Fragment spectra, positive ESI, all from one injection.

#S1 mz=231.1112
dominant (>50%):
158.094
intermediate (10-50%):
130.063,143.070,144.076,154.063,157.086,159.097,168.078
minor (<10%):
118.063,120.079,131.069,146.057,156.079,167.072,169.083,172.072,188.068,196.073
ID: [M+H]+, C13H14N2O2, CC1NC(C(=O)O)Cc2c1[nH]c1ccccc21, Tetrahydroharman-3-carboxylic acid [level 2]. (Harmala alkaloids). Observed at 2.3 min.
Assigned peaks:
118.063 C8H8N+
130.063 C9H8N+ indolylmethyl (quinolinium)
154.063 C11H8N+
156.079 C11H10N+
158.094 C11H12N+
168.078 C12H10N+
188.068 C11H10NO2+
196.073 C13H10NO+

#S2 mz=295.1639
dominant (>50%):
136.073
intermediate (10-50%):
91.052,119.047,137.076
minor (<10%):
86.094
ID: [M+H]+ of C15H22N2O4: H-Tyr-Leu-OH, CC(C)CC(NC(=O)C(N)Cc1ccc(O)cc1)C(=O)O, or an isomer much like it. Class: Carboxylic acids and derivatives. (p = 0.95). Observed at 1.9 min.
Chance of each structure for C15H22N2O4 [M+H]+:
H-Tyr-Leu-OH, CC(C)CC(NC(=O)C(N)Cc1ccc(O)cc1)C(=O)O (0.41)
H-Tyr-Ile-OH, CCC(C)C(NC(=O)C(N)Cc1ccc(O)cc1)C(=O)O (0.09)
not listed (0.50)
Assigned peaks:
91.052 C7H7+
119.047 C8H7O+
136.073 C8H10NO+

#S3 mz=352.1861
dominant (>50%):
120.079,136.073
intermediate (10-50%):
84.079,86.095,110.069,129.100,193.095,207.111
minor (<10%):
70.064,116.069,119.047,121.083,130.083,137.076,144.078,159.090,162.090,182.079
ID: Ion C17H26N3O5+, likely [M+H]+ of C17H25N3O5; structure open. (p = 0.96). Observed at 2.6 min.
Chance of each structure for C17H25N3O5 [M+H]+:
Gly-Tyr-Leu, CC(C)CC(NC(=O)C(Cc1ccc(O)cc1)NC(=O)CN)C(=O)O (0.07)
Gly-Leu-Tyr, CC(C)CC(NC(=O)CN)C(=O)NC(Cc1ccc(O)cc1)C(=O)O (0.04)
not listed (0.89)
Assigned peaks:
70.064 C4H8N+
84.079 C5H10N+
86.095 C5H12N+
110.069 C5H8N3+
116.069 C5H10NO2+
119.047 C8H7O+
129.100 C6H13N2O+
136.073 C8H10NO+
144.078 C10H10N+
159.090 C10H11N2+
162.090 C10H12NO+
182.079 C9H12NO3+
193.095 C10H13N2O2+
207.111 C11H15N2O2+

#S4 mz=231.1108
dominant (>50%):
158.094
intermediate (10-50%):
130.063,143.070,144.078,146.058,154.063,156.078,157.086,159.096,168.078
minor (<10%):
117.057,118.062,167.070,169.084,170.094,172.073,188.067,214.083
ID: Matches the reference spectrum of Tetrahydroharman-3-carboxylic acid. Formula C13H14N2O2, ion [M+H]+, structure CC1NC(C(=O)O)Cc2c1[nH]c1ccccc21. Belongs to Alkaloids and derivatives / Harmala alkaloids. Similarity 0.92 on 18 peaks. Observed at 1.7 min.
Assigned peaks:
130.063 C9H8N+ indolylmethyl (quinolinium)
146.058 C9H8NO+
154.063 C11H8N+
156.078 C11H10N+
158.094 C11H12N+
168.078 C12H10N+
170.094 C12H12N+
188.067 C11H10NO2+
214.083 C13H12NO2+

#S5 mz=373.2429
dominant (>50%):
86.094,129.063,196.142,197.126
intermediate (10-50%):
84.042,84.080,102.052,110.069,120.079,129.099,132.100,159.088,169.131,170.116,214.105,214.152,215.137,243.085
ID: Ion C17H33N4O5+, likely [M+H]+ of C17H32N4O5; structure open. (p = 0.99). Observed at 2.7 min.
Assigned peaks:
84.080 C5H10N+
86.094 C5H12N+
110.069 C5H8N3+
129.063 C5H9N2O2+
129.099 C6H13N2O+
132.100 C6H14NO2+
169.131 C9H17N2O+
170.116 C9H16NO2+
196.142 C10H18N3O+
197.126 C10H17N2O2+
214.105 C10H16NO4+
214.152 C10H20N3O2+
215.137 C10H19N2O3+

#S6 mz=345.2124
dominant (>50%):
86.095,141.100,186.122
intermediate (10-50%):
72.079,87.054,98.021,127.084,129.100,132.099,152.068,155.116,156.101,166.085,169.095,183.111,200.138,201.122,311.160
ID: Ion C15H29N4O5+, likely [M+H]+ of C15H28N4O5; structure open. (p = 0.99). Observed at 2.2 min.
Chance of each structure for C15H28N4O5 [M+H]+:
Asn-Val-Leu, CC(C)CC(NC(=O)C(NC(=O)C(N)CC(N)=O)C(C)C)C(=O)O (0.19)
Asn-Val-Ile, CCC(C)C(NC(=O)C(NC(=O)C(N)CC(N)=O)C(C)C)C(=O)O (0.05)
not listed (0.76)
Assigned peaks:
72.079 C4H10N+
86.095 C5H12N+
87.054 C3H7N2O+
129.100 C6H13N2O+
141.100 C7H13N2O+
152.068 C8H10NO2+
155.116 C8H15N2O+
156.101 C8H14NO2+
166.085 C9H12NO2+
169.095 C8H13N2O2+
183.111 C9H15N2O2+
186.122 C8H16N3O2+
200.138 C9H18N3O2+
201.122 C9H17N2O3+

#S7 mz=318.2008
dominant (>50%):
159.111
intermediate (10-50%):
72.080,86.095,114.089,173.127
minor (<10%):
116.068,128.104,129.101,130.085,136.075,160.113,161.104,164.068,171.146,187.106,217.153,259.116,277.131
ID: Ion C14H28N3O5+, likely [M+H]+ of C14H27N3O5; structure open. Class: Carboxylic acids and derivatives. (p = 0.96). Observed at 2.0 min.
Chance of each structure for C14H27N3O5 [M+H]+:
Ser-Val-Leu, CC(C)CC(NC(=O)C(NC(=O)C(N)CO)C(C)C)C(=O)O (0.08)
Ser-Val-Ile, CCC(C)C(NC(=O)C(NC(=O)C(N)CO)C(C)C)C(=O)O (0.05)
Ser-Leu-Val, CC(C)CC(NC(=O)C(N)CO)C(=O)NC(C(=O)O)C(C)C (0.03)
not listed (0.84)
Assigned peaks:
72.080 C4H10N+
86.095 C5H12N+
114.089 C6H12NO+
128.104 C7H14NO+
129.101 C6H13N2O+
130.085 C6H12NO2+
136.075 C8H10NO+
159.111 C7H15N2O2+
161.104 C10H13N2+
164.068 C9H10NO2+
171.146 C9H19N2O+
173.127 C8H17N2O2+
187.106 C8H15N2O3+
217.153 C10H21N2O3+

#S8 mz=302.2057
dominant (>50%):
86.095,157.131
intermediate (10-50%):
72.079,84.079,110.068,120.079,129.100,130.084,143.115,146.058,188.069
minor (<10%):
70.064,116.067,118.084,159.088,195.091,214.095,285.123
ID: Ion C14H28N3O4+, likely [M+H]+ of C14H27N3O4; structure open. (p = 0.93). Observed at 2.4 min.
Chance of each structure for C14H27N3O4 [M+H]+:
Ala-Ile-Val, CCC(C)C(NC(=O)C(C)N)C(=O)NC(C(=O)O)C(C)C (0.10)
Ala-Leu-Val, CC(C)CC(NC(=O)C(C)N)C(=O)NC(C(=O)O)C(C)C (0.05)
not listed (0.85)
Assigned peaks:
70.064 C4H8N+
72.079 C4H10N+
84.079 C5H10N+
86.095 C5H12N+
118.084 C5H12NO2+
129.100 C6H13N2O+
130.084 C6H12NO2+
146.058 C9H8NO+
157.131 C8H17N2O+

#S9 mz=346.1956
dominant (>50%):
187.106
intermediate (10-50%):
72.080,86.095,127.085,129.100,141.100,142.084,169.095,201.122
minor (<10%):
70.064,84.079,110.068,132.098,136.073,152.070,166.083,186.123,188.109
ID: Ion C15H28N3O6+, likely [M+H]+ of C15H27N3O6; structure open. Class: Polypeptides. (p = 0.98). Observed at 2.4 min.
Assigned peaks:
70.064 C4H8N+
72.080 C4H10N+
84.079 C5H10N+
86.095 C5H12N+
127.085 C6H11N2O+
129.100 C6H13N2O+
136.073 C8H10NO+
141.100 C7H13N2O+
142.084 C7H12NO2+
152.070 C8H10NO2+
166.083 C9H12NO2+
169.095 C8H13N2O2+
187.106 C8H15N2O3+
201.122 C9H17N2O3+

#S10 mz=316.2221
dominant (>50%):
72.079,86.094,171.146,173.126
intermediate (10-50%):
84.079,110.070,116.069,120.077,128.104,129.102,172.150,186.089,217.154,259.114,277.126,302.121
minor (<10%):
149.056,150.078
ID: Ion C15H30N3O4+, likely [M+H]+ of C15H29N3O4; structure open. (p = 0.94). Observed at 1.9 min.
Assigned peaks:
72.079 C4H10N+
84.079 C5H10N+
86.094 C5H12N+
110.070 C5H8N3+
116.069 C5H10NO2+
128.104 C7H14NO+
129.102 C6H13N2O+
171.146 C9H19N2O+
173.126 C8H17N2O2+
217.154 C10H21N2O3+

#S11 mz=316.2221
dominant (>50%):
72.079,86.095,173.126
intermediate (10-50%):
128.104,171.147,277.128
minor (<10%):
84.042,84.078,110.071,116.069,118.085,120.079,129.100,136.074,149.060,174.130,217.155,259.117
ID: Ion C15H30N3O4+, likely [M+H]+ of C15H29N3O4; structure open. (p = 0.95). Observed at 2.0 min.
Assigned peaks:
72.079 C4H10N+
86.095 C5H12N+
110.071 C5H8N3+
116.069 C5H10NO2+
118.085 C5H12NO2+
129.100 C6H13N2O+
136.074 C8H10NO+
171.147 C9H19N2O+
173.126 C8H17N2O2+

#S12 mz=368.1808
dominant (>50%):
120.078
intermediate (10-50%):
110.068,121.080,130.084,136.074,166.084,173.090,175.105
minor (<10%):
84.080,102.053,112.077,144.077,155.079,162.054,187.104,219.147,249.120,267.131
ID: Ion C17H26N3O6+, likely [M+H]+ of C17H25N3O6; structure open. (p = 0.96). Observed at 1.6 min.
Chance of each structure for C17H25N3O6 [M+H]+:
Thr-Thr-Phe, CC(O)C(N)C(=O)NC(C(=O)NC(Cc1ccccc1)C(=O)O)C(C)O (0.07)
Thr-Phe-Thr, CC(O)C(N)C(=O)NC(Cc1ccccc1)C(=O)NC(C(=O)O)C(C)O (0.05)
not listed (0.88)
Assigned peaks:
84.080 C5H10N+
102.053 C4H8NO2+
130.084 C6H12NO2+
136.074 C8H10NO+
155.079 C7H11N2O2+
162.054 C9H8NO2+
166.084 C9H12NO2+
173.090 C7H13N2O3+
175.105 C7H15N2O3+
187.104 C8H15N2O3+
219.147 C13H19N2O+
249.120 C13H17N2O3+
267.131 C13H19N2O4+

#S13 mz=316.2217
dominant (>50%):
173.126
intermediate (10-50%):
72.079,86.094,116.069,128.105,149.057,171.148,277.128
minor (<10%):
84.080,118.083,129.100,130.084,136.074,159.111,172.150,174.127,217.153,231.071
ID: Ion C15H30N3O4+, likely [M+H]+ of C15H29N3O4; structure open. (p = 0.95). Observed at 2.0 min.
Assigned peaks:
72.079 C4H10N+
84.080 C5H10N+
86.094 C5H12N+
116.069 C5H10NO2+
128.105 C7H14NO+
129.100 C6H13N2O+
130.084 C6H12NO2+
136.074 C8H10NO+
159.111 C7H15N2O2+
171.148 C9H19N2O+
173.126 C8H17N2O2+
217.153 C10H21N2O3+

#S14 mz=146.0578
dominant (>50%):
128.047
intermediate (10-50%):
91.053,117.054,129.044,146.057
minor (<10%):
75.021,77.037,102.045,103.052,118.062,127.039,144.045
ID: The ion is C9H8NO+. (p = 0.92). Observed at 2.5 min.
Assigned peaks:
91.053 C7H7+
128.047 C9H6N+
146.057 C9H8NO+ (precursor)

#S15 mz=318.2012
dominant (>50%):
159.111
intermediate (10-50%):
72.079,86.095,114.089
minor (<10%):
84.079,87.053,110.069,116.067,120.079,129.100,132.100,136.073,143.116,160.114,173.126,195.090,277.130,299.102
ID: Ion C14H28N3O5+, likely [M+H]+ of C14H27N3O5; structure open. Class: Carboxylic acids and derivatives. (p = 0.98). Observed at 2.2 min.
Chance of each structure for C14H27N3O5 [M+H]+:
Ser-Val-Leu, CC(C)CC(NC(=O)C(NC(=O)C(N)CO)C(C)C)C(=O)O (0.14)
Ser-Val-Ile, CCC(C)C(NC(=O)C(NC(=O)C(N)CO)C(C)C)C(=O)O (0.07)
not listed (0.79)
Assigned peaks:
72.079 C4H10N+
84.079 C5H10N+
86.095 C5H12N+
110.069 C5H8N3+
114.089 C6H12NO+
129.100 C6H13N2O+
159.111 C7H15N2O2+

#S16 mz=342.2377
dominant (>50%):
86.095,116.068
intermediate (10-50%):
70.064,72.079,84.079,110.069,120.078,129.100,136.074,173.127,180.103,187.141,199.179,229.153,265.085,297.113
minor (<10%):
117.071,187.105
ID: Ion C17H32N3O4+, likely [M+H]+ of C17H31N3O4; structure open. (p = 0.98). Observed at 2.6 min.
Assigned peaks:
70.064 C4H8N+
72.079 C4H10N+
84.079 C5H10N+
86.095 C5H12N+
110.069 C5H8N3+
116.068 C5H10NO2+
129.100 C6H13N2O+
136.074 C8H10NO+
173.127 C8H17N2O2+
187.105 C8H15N2O3+
187.141 C9H19N2O2+
199.179 C11H23N2O+
229.153 C11H21N2O3+

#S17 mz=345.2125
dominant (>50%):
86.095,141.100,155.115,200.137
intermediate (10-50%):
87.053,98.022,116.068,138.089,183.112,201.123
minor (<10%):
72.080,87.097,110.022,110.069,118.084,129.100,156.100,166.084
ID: Ion C15H29N4O5+, likely [M+H]+ of C15H28N4O5; structure open. (p = 0.97). Observed at 1.9 min.
Chance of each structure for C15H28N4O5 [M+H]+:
Asn-Leu-Val, CC(C)CC(NC(=O)C(N)CC(N)=O)C(=O)NC(C(=O)O)C(C)C (0.15)
Asn-Ile-Val, CCC(C)C(NC(=O)C(N)CC(N)=O)C(=O)NC(C(=O)O)C(C)C (0.11)
not listed (0.74)
Assigned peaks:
72.080 C4H10N+
86.095 C5H12N+
87.053 C3H7N2O+
98.022 C4H4NO2+
110.022 C5H4NO2+
110.069 C5H8N3+
118.084 C5H12NO2+
129.100 C6H13N2O+
138.089 C8H12NO+
141.100 C7H13N2O+
155.115 C8H15N2O+
156.100 C8H14NO2+
166.084 C9H12NO2+
183.112 C9H15N2O2+
200.137 C9H18N3O2+

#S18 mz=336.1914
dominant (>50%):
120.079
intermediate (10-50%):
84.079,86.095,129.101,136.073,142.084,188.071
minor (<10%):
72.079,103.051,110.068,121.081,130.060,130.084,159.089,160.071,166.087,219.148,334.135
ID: Ion C17H26N3O4+, likely [M+H]+ of C17H25N3O4; structure open. (p = 0.97). Observed at 2.0 min.
Chance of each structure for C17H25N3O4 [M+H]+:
Phe-Ala-Val, CC(NC(=O)C(N)Cc1ccccc1)C(=O)NC(C(=O)O)C(C)C (0.09)
CC(=O)NC(Cc1ccccc1)C(=O)NC(CCCCN)C(=O)O (0.03)
not listed (0.88)
Assigned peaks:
72.079 C4H10N+
84.079 C5H10N+
86.095 C5H12N+
129.101 C6H13N2O+
130.060 C4H8N3O2+
130.084 C6H12NO2+
136.073 C8H10NO+
142.084 C7H12NO2+
159.089 C10H11N2+
160.071 C5H10N3O3+
219.148 C13H19N2O+

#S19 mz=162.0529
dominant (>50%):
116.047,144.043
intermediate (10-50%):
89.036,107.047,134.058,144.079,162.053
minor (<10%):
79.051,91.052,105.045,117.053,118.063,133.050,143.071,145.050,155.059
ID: The ion is C9H8NO2+. Class: Quinolines and derivatives. May be an in-source fragment. (p = 1.00). Observed at 1.5 min.
Assigned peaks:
91.052 C7H7+
107.047 C7H7O+
116.047 C8H6N+
118.063 C8H8N+
134.058 C8H8NO+
144.043 C9H6NO+
162.053 C9H8NO2+ (precursor)

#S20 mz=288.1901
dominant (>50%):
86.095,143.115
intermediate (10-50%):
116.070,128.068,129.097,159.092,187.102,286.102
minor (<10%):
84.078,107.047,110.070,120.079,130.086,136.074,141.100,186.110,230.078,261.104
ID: Ion C13H26N3O4+, likely [M+H]+ of C13H25N3O4; structure open. (p = 0.95). Observed at 1.9 min.
Chance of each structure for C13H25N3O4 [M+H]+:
Gly-Ile-Val, CCC(C)C(NC(=O)CN)C(=O)NC(C(=O)O)C(C)C (0.08)
Gly-Leu-Val, CC(C)CC(NC(=O)CN)C(=O)NC(C(=O)O)C(C)C (0.05)
Leu-Gly-Val, CC(C)CC(N)C(=O)NCC(=O)NC(C(=O)O)C(C)C (0.04)
not listed (0.83)
Assigned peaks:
86.095 C5H12N+
110.070 C5H8N3+
116.070 C5H10NO2+
128.068 C6H10NO2+
130.086 C6H12NO2+
136.074 C8H10NO+
141.100 C7H13N2O+
143.115 C7H15N2O+
186.110 C9H16NO3+

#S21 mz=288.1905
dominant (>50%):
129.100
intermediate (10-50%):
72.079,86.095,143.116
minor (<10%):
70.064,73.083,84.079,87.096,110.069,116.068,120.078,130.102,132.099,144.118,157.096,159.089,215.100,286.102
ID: Ion C13H26N3O4+, likely [M+H]+ of C13H25N3O4; structure open. (p = 0.97). Observed at 2.3 min.
Chance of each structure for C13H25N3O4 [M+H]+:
Gly-Ile-Val, CCC(C)C(NC(=O)CN)C(=O)NC(C(=O)O)C(C)C (0.07)
Gly-Val-Ile, CCC(C)C(NC(=O)C(NC(=O)CN)C(C)C)C(=O)O (0.06)
not listed (0.87)
Assigned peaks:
70.064 C4H8N+
72.079 C4H10N+
84.079 C5H10N+
86.095 C5H12N+
116.068 C5H10NO2+
129.100 C6H13N2O+
132.099 C6H14NO2+
143.116 C7H15N2O+
157.096 C7H13N2O2+

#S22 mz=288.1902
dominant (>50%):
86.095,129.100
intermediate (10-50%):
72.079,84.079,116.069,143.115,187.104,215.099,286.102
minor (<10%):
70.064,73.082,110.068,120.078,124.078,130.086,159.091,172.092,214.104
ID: Ion C13H26N3O4+, likely [M+H]+ of C13H25N3O4; structure open. (p = 0.91). Observed at 2.1 min.
Chance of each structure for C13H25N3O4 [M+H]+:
Gly-Ile-Val, CCC(C)C(NC(=O)CN)C(=O)NC(C(=O)O)C(C)C (0.07)
Gly-Val-Ile, CCC(C)C(NC(=O)C(NC(=O)CN)C(C)C)C(=O)O (0.06)
not listed (0.87)
Assigned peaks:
70.064 C4H8N+
72.079 C4H10N+
84.079 C5H10N+
86.095 C5H12N+
116.069 C5H10NO2+
129.100 C6H13N2O+
130.086 C6H12NO2+
143.115 C7H15N2O+
159.091 C10H11N2+
187.104 C8H15N2O3+
214.104 C10H16NO4+
215.099 C9H15N2O4+

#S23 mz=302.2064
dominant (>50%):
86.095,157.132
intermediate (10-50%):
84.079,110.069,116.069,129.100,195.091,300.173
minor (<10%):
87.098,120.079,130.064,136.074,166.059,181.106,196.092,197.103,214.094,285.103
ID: Ion C14H28N3O4+, likely [M+H]+ of C14H27N3O4; structure open. (p = 0.95). Observed at 2.1 min.
Chance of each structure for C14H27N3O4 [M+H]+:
Ala-Leu-Val, CC(C)CC(NC(=O)C(C)N)C(=O)NC(C(=O)O)C(C)C (0.12)
Ala-Ile-Val, CCC(C)C(NC(=O)C(C)N)C(=O)NC(C(=O)O)C(C)C (0.11)
Leu-Ala-Val, CC(C)CC(N)C(=O)NC(C)C(=O)NC(C(=O)O)C(C)C (0.03)
not listed (0.74)
Assigned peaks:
84.079 C5H10N+
86.095 C5H12N+
110.069 C5H8N3+
116.069 C5H10NO2+
129.100 C6H13N2O+
130.064 C9H8N+
136.074 C8H10NO+
157.132 C8H17N2O+
166.059 C7H8N3O2+

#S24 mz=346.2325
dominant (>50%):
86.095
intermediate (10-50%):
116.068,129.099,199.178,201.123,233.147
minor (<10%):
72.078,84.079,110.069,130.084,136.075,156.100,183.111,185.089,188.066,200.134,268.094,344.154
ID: Ion C16H32N3O5+, likely [M+H]+ of C16H31N3O5; structure open. (p = 0.96). Observed at 1.7 min.
Assigned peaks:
84.079 C5H10N+
86.095 C5H12N+
110.069 C5H8N3+
130.084 C6H12NO2+
136.075 C8H10NO+
156.100 C8H14NO2+
183.111 C9H15N2O2+
185.089 C8H13N2O3+
199.178 C11H23N2O+
233.147 C10H21N2O4+

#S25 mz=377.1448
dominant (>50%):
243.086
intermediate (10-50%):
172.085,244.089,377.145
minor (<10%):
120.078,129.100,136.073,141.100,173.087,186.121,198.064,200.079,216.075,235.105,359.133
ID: Level 3: C17H20N4O6 | [M+H]+ | Riboflavin or isomer | Cc1cc2nc3c(O)nc(=O)nc-3n(CC(O)C(O)C(O)CO)c2cc1C. Class: Pteridines and derivatives. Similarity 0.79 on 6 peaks. Observed at 2.6 min.
Assigned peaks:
172.085 C10H10N3+
198.064 C11H8N3O+
200.079 C11H10N3O+
243.086 C12H11N4O2+
359.133 C17H19N4O5+
377.145 C17H21N4O6+ (precursor)

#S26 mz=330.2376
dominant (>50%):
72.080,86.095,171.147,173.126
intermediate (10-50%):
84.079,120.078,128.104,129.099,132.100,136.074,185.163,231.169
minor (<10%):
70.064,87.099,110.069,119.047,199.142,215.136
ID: Ion C16H32N3O4+, likely [M+H]+ of C16H31N3O4; structure open. (p = 0.98). Observed at 2.7 min.
Chance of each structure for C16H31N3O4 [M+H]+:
Val-Val-Ile, CCC(C)C(NC(=O)C(NC(=O)C(N)C(C)C)C(C)C)C(=O)O (0.30)
Val-Val-Leu, CC(C)CC(NC(=O)C(NC(=O)C(N)C(C)C)C(C)C)C(=O)O (0.09)
not listed (0.61)
Assigned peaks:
70.064 C4H8N+
72.080 C4H10N+
84.079 C5H10N+
86.095 C5H12N+
119.047 C8H7O+
128.104 C7H14NO+
132.100 C6H14NO2+
136.074 C8H10NO+
171.147 C9H19N2O+
173.126 C8H17N2O2+
185.163 C10H21N2O+
199.142 C10H19N2O2+
215.136 C10H19N2O3+
231.169 C11H23N2O3+

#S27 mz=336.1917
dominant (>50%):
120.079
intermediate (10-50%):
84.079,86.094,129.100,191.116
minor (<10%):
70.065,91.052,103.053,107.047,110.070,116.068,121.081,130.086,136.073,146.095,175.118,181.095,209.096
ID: Ion C17H26N3O4+, likely [M+H]+ of C17H25N3O4; structure open. (p = 0.97). Observed at 2.6 min.
Assigned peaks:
70.065 C4H8N+
84.079 C5H10N+
91.052 C7H7+
103.053 C8H7+
110.070 C5H8N3+
116.068 C5H10NO2+
129.100 C6H13N2O+
130.086 C6H12NO2+
136.073 C8H10NO+
146.095 C10H12N+
181.095 C9H13N2O2+
191.116 C11H15N2O+

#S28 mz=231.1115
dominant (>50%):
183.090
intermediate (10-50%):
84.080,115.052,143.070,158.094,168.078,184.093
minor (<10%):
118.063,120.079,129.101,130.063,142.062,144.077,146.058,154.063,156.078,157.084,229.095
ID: The ion is C13H15N2O2+. (p = 1.00). Observed at 2.4 min.
Assigned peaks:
84.080 C5H10N+
115.052 C9H7+
118.063 C8H8N+
130.063 C9H8N+
142.062 C10H8N+
146.058 C9H8NO+
154.063 C11H8N+
156.078 C11H10N+
158.094 C11H12N+
168.078 C12H10N+
183.090 C12H11N2+

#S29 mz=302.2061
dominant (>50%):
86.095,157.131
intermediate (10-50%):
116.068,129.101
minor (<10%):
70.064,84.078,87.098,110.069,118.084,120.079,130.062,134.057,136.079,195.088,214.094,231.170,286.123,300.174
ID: Ion C14H28N3O4+, likely [M+H]+ of C14H27N3O4; structure open. (p = 0.96). Observed at 2.1 min.
Chance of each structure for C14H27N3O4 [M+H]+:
Ala-Leu-Val, CC(C)CC(NC(=O)C(C)N)C(=O)NC(C(=O)O)C(C)C (0.12)
Ala-Ile-Val, CCC(C)C(NC(=O)C(C)N)C(=O)NC(C(=O)O)C(C)C (0.11)
Leu-Ala-Val, CC(C)CC(N)C(=O)NC(C)C(=O)NC(C(=O)O)C(C)C (0.03)
not listed (0.74)
Assigned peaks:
70.064 C4H8N+
86.095 C5H12N+
110.069 C5H8N3+
118.084 C5H12NO2+
129.101 C6H13N2O+
157.131 C8H17N2O+

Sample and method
Sample origin: Homo sapiens
MS platform: maXis
This injection: method: positive polarity, maXis Q-TOF; material: homogenized human fecal material
Title: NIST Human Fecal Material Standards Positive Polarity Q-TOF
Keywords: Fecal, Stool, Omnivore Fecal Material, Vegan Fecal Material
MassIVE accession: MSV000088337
